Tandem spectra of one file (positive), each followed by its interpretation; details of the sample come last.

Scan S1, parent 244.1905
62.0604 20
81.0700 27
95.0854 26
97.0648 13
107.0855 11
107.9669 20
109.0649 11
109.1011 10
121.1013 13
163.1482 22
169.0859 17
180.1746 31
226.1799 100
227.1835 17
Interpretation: C13H26NO3+; most likely C13H25NO3 as [M+H]+. No structure assigned. Estimated probability 0.70. RT 4.3 min.
Structure candidates for C13H25NO3 [M+H]+, most likely first: 0.06 N-Undecanoylglycine, CCCCCCCCCCC(=O)NCC(=O)O | 0.04 2-[decanoyl(methyl)amino]acetic acid, CCCCCCCCCC(=O)N(C)CC(=O)O | 0.90 something else

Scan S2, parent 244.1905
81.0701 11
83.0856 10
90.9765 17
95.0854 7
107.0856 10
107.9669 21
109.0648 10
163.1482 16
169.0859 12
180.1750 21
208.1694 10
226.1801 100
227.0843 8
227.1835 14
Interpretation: C13H26NO3+; most likely C13H25NO3 as [M+H]+. No structure assigned. Class: Fatty Acyls. Estimated probability 0.94. RT 4.5 min.
Structure candidates for C13H25NO3 [M+H]+, most likely first: 0.13 13-amino-13-oxotridecanoic acid, NC(=O)CCCCCCCCCCCC(=O)O (in silico) | 0.05 N-Undecanoylglycine, CCCCCCCCCCC(=O)NCC(=O)O | 0.82 something else

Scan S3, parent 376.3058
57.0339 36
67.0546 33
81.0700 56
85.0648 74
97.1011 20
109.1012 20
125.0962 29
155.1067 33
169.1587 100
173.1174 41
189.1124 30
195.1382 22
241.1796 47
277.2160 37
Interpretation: C20H42NO5+; most likely C20H38O5 as [M+NH4]+. No structure assigned. Class: Fatty Acyls. Estimated probability 0.96. RT 4.6 min.

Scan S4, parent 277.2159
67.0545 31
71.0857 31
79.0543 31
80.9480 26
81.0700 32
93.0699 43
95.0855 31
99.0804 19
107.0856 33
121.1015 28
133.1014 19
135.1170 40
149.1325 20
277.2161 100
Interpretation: The ion is C18H29O2+. Estimated probability 1.00. RT 4.7 min.

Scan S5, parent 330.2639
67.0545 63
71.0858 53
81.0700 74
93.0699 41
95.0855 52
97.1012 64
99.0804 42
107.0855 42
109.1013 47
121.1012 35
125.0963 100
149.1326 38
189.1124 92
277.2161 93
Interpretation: The ion is C18H36NO4+. Estimated probability 1.00. RT 4.8 min.

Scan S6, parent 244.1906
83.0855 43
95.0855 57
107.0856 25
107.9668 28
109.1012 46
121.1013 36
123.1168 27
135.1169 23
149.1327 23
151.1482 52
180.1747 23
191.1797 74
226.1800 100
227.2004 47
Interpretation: The ion is C13H26NO3+. Estimated probability 0.93. RT 4.8 min.

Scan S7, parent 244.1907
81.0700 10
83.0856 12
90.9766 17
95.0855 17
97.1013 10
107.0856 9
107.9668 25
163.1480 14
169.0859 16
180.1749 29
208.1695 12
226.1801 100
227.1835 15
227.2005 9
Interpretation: C13H26NO3+; most likely C13H25NO3 as [M+H]+. No structure assigned. Class: Fatty Acyls. Estimated probability 0.95. RT 5.1 min.
Structure candidates for C13H25NO3 [M+H]+, most likely first: 0.13 13-amino-13-oxotridecanoic acid, NC(=O)CCCCCCCCCCCC(=O)O (in silico) | 0.05 N-Undecanoylglycine, CCCCCCCCCCC(=O)NCC(=O)O | 0.82 something else

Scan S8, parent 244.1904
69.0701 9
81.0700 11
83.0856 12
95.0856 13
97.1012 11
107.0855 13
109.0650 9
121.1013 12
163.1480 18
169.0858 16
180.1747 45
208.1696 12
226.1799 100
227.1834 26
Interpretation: C13H26NO3+; most likely C13H25NO3 as [M+H]+. No structure assigned. Class: Fatty Acyls. Estimated probability 0.95. RT 5.4 min.
Structure candidates for C13H25NO3 [M+H]+, most likely first: 0.21 13-amino-13-oxotridecanoic acid, NC(=O)CCCCCCCCCCCC(=O)O (in silico) | 0.79 something else

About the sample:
Organism or sample type: Homo sapiens
Instrument: Q Exactive
Method: positive mode, Q Exactive
Clinical group: schizophrenia
Material: stool
Data set: Schizophrenia and aging study
